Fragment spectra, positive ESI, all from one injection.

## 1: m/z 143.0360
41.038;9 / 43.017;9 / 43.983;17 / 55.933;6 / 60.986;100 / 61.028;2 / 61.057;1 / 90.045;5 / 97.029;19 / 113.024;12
Unassigned. It comes off at 5.5 min.

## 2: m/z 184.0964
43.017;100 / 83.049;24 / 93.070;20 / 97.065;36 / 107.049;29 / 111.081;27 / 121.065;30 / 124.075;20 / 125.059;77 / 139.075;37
Fragments: 139.075 C8H11O2+, 125.059 C7H9O2+, 43.017 C2H3O+. Likely formula C9H13NO3 ([M+H]+, ion C9H14NO3+). Confidence 0.93. It comes off at 5.5 min.
Candidates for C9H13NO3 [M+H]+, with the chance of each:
  3-Aipta, CC(=O)C1=C(O)C(C(C)C)NC1=O, p=0.41
  chaetoglocin C, CCC1CNC(=O)C(C(C)=O)=C1O, p=0.09
  4-butanoylpiperidine-2,6-dione, CCCC(=O)C1CC(=O)NC(=O)C1, p=0.03
  not listed, p=0.47

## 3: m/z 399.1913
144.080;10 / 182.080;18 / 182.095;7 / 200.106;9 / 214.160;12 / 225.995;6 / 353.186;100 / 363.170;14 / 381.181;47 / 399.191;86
Peaks explained: 381.181 C22H25N2O4+, 353.186 C21H25N2O3+. Likely formula C22H26N2O5 ([M+H]+, ion C22H27N2O5+). Confidence 0.95. It comes off at 5.5 min.

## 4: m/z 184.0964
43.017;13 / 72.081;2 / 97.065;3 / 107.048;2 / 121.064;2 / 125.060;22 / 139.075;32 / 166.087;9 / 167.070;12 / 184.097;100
Ion formula C9H14NO3+; adduct and structure open. Confidence 1.00. It comes off at 5.5 min.

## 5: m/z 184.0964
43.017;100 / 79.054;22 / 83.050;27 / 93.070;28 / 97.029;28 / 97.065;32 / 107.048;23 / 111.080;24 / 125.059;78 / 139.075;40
Likely formula C9H13NO3 ([M+H]+, ion C9H14NO3+). Confidence 0.93. It comes off at 5.5 min.
Candidates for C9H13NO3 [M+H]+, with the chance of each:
  3-Aipta, CC(=O)C1=C(O)C(C(C)C)NC1=O, p=0.41
  chaetoglocin C, CCC1CNC(=O)C(C(C)=O)=C1O, p=0.09
  4-butanoylpiperidine-2,6-dione, CCCC(=O)C1CC(=O)NC(=O)C1, p=0.03
  not listed, p=0.47

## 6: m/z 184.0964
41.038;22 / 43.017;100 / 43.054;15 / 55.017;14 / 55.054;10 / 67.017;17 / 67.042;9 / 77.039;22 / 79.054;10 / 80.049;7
Peaks explained: 43.017 C2H3O+, 41.038 C3H5+. Ion formula C9H14NO3+; adduct and structure open. Confidence 1.00. It comes off at 5.5 min.

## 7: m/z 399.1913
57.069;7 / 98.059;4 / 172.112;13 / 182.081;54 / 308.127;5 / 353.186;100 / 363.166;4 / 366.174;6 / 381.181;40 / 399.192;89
Likely formula C22H26N2O5 ([M+H]+, ion C22H27N2O5+). Confidence 0.94. It comes off at 5.5 min.

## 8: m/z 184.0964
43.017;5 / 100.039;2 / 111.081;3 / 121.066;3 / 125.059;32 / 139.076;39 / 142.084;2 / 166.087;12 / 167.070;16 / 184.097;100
Likely formula C9H13NO3 ([M+H]+, ion C9H14NO3+). Confidence 0.91. It comes off at 5.5 min.
Candidates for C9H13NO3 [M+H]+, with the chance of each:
  3-Aipta, CC(=O)C1=C(O)C(C(C)C)NC1=O, p=0.15
  not listed, p=0.85

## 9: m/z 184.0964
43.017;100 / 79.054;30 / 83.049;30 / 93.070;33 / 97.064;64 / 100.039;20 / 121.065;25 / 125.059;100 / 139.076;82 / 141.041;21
Likely formula C9H13NO3 ([M+H]+, ion C9H14NO3+). Confidence 0.92. It comes off at 5.5 min.
Candidates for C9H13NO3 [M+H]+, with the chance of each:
  3-Aipta, CC(=O)C1=C(O)C(C(C)C)NC1=O, p=0.41
  chaetoglocin C, CCC1CNC(=O)C(C(C)=O)=C1O, p=0.09
  4-butanoylpiperidine-2,6-dione, CCCC(=O)C1CC(=O)NC(=O)C1, p=0.03
  not listed, p=0.47

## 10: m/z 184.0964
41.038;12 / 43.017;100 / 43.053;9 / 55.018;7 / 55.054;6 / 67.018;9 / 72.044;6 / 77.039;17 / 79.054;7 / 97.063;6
Fragments: 79.054 C6H7+, 77.039 C6H5+, 67.018 C4H3O+, 55.018 C3H3O+, 43.017 C2H3O+, 41.038 C3H5+. Ion formula C9H14NO3+; adduct and structure open. Confidence 1.00. It comes off at 5.5 min.

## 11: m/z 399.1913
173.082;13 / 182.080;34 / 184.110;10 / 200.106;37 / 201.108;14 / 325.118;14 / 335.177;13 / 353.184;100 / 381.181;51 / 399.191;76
Fragment formulas: 381.181 C22H25N2O4+, 353.184 C21H25N2O3+, 200.106 C13H14NO+. Likely formula C22H26N2O5 ([M+H]+, ion C22H27N2O5+). Confidence 0.92. It comes off at 5.5 min.

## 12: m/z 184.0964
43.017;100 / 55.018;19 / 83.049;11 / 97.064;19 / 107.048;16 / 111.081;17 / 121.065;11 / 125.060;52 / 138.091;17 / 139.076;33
Fragment formulas: 125.060 C7H9O2+, 43.017 C2H3O+. Likely formula C9H13NO3 ([M+H]+, ion C9H14NO3+). Confidence 0.91. It comes off at 5.6 min.
Candidates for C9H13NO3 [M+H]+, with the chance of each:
  3-Aipta, CC(=O)C1=C(O)C(C(C)C)NC1=O, p=0.41
  chaetoglocin C, CCC1CNC(=O)C(C(C)=O)=C1O, p=0.09
  4-butanoylpiperidine-2,6-dione, CCCC(=O)C1CC(=O)NC(=O)C1, p=0.03
  not listed, p=0.47

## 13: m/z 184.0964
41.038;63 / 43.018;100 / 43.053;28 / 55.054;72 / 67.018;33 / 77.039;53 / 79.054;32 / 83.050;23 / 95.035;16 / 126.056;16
Likely formula C9H13NO3 ([M+H]+, ion C9H14NO3+). Confidence 0.94. It comes off at 5.6 min.
Candidates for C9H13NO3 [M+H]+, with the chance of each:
  3-Aipta, CC(=O)C1=C(O)C(C(C)C)NC1=O, p=0.15
  5-ethyl-3-(1-hydroxyethylidene)piperidine-2,4-dione, CCC1CNC(=O)C(=C(C)O)C1=O, p=0.13
  not listed, p=0.72

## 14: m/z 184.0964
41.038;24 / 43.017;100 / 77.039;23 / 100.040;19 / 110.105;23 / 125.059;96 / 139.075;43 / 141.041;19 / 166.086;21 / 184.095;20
Likely formula C9H13NO3 ([M+H]+, ion C9H14NO3+). Confidence 0.76. It comes off at 5.6 min.

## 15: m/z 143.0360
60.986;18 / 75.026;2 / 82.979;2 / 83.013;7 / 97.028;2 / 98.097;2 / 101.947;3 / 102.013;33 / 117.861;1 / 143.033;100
No confident match or formula. It comes off at 5.7 min.

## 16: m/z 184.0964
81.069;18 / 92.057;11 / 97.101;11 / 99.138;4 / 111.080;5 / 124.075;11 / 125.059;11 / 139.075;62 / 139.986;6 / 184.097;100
Likely formula C9H13NO3 ([M+H]+, ion C9H14NO3+). Confidence 0.85. It comes off at 5.7 min.

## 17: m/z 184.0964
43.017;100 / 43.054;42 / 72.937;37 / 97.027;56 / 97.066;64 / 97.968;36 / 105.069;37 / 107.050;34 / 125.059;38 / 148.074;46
Ion formula C9H14NO3+; adduct and structure open. Confidence 0.98. It comes off at 5.7 min.

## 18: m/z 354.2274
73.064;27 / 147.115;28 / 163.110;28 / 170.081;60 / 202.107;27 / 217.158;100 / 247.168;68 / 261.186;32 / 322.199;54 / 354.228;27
Ion formula C19H32NO5+; adduct and structure open. Confidence 0.94. It comes off at 5.7 min.

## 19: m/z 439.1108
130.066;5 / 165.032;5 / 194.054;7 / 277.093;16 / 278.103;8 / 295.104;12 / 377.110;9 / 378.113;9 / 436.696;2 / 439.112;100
No confident match or formula. It comes off at 5.7 min.

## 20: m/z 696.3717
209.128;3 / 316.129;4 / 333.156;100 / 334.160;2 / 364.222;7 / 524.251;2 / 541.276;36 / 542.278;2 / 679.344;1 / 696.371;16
Unknown. It comes off at 5.8 min.

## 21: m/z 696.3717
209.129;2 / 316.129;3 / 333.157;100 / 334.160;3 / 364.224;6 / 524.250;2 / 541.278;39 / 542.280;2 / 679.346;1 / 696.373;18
Not annotated. It comes off at 5.8 min.

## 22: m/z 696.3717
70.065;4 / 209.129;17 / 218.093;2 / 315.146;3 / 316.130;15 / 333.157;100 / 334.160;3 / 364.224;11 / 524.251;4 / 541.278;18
Unknown. It comes off at 5.8 min.

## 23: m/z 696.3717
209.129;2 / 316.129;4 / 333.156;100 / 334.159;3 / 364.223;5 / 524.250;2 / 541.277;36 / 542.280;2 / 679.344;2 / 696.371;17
No confident match or formula. It comes off at 5.8 min.

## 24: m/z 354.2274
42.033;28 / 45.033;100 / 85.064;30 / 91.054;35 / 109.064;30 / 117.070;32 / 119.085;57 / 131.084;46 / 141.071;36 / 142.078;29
Ion formula C19H32NO5+; adduct and structure open. Confidence 0.98. It comes off at 5.9 min.
Candidates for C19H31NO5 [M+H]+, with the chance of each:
  COC(CNCC1C(=O)OC2CC3(C)CCCC4(CO4)C3CC21)OC, p=0.07
  COC(CNCC1C(=O)OC2CC3=CCCC(C)C3(C)C(O)C21)OC, p=0.07
  COC(CNCC1C(=O)OC2CC3(C)CCCC(C)C34OC4C21)OC, p=0.05
  not listed, p=0.81

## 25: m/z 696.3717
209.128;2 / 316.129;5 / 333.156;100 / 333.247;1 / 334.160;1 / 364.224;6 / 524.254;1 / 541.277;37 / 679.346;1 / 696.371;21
No confident match or formula. It comes off at 5.9 min.

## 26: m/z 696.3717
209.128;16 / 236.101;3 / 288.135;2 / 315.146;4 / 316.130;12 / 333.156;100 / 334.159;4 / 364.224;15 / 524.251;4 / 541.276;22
Unassigned. It comes off at 5.9 min.

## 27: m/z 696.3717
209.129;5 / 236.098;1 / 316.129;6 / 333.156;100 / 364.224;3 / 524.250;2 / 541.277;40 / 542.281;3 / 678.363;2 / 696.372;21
No confident match or formula. It comes off at 5.9 min.

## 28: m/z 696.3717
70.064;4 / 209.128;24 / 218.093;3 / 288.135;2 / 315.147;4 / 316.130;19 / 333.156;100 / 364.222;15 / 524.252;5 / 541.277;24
No confident match or formula. It comes off at 5.9 min.

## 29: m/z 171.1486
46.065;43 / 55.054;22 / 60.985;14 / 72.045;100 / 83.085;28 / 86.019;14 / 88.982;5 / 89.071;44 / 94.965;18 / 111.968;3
Assigned ions: 89.071 C3H9N2O+, 83.085 C6H11+, 72.045 C3H6NO+, 46.065 C2H8N+. [M+H]+ of C9H18N2O: 3-Cyclohexyl-1,1-dimethylurea, CN(C)C(=O)NC1CCCCC1, or an isomer much like it. Class: Organic carbonic acids and derivatives. Confidence 0.94. It comes off at 5.9 min.
Candidates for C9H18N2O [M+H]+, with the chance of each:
  3-Cyclohexyl-1,1-dimethylurea, CN(C)C(=O)NC1CCCCC1, p=0.45
  not listed, p=0.55

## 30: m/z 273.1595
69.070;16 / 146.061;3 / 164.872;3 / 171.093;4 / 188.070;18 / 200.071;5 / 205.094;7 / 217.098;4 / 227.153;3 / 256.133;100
Likely formula C16H20N2O2 ([M+H]+, ion C16H21N2O2+). Class: Indoles and derivatives. Confidence 0.97. It comes off at 6.0 min.
Candidates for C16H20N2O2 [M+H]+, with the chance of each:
  CC(C)=CCc1cccc2[nH]cc(CC(N)C(=O)O)c12, p=0.17
  R-n-dmat, C=CC(C)(C)n1cc(CC(N)C(=O)O)c2ccccc21, p=0.12
  2-amino-3-[1-(3-methylbut-2-enyl)indol-3-yl]propanoic acid, CC(C)=CCn1cc(CC(N)C(=O)O)c2ccccc21, p=0.04
  7-(3-methylbut-2-enyl)-tryptophan, CC(C)=CCc1cccc2c(CC(N)C(=O)O)c[nH]c12, p=0.04
  CC(C)=CCc1ccc2c(CC(N)C(=O)O)c[nH]c2c1, p=0.04
  not listed, p=0.59

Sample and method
Species: Aspergillus section Flavi
Acquired on: Agilent Quadrupole Time-of-Flight LC/MS
Study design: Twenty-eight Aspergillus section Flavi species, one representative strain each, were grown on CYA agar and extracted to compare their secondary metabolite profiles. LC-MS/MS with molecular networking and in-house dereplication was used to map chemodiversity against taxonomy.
Sample metadata: time: 7 days; extract: isopropanol:ethyl acetate (1:3) with 1% formic acid; medium: Czapek yeast agar (CYA); material: agar culture plugs
Study: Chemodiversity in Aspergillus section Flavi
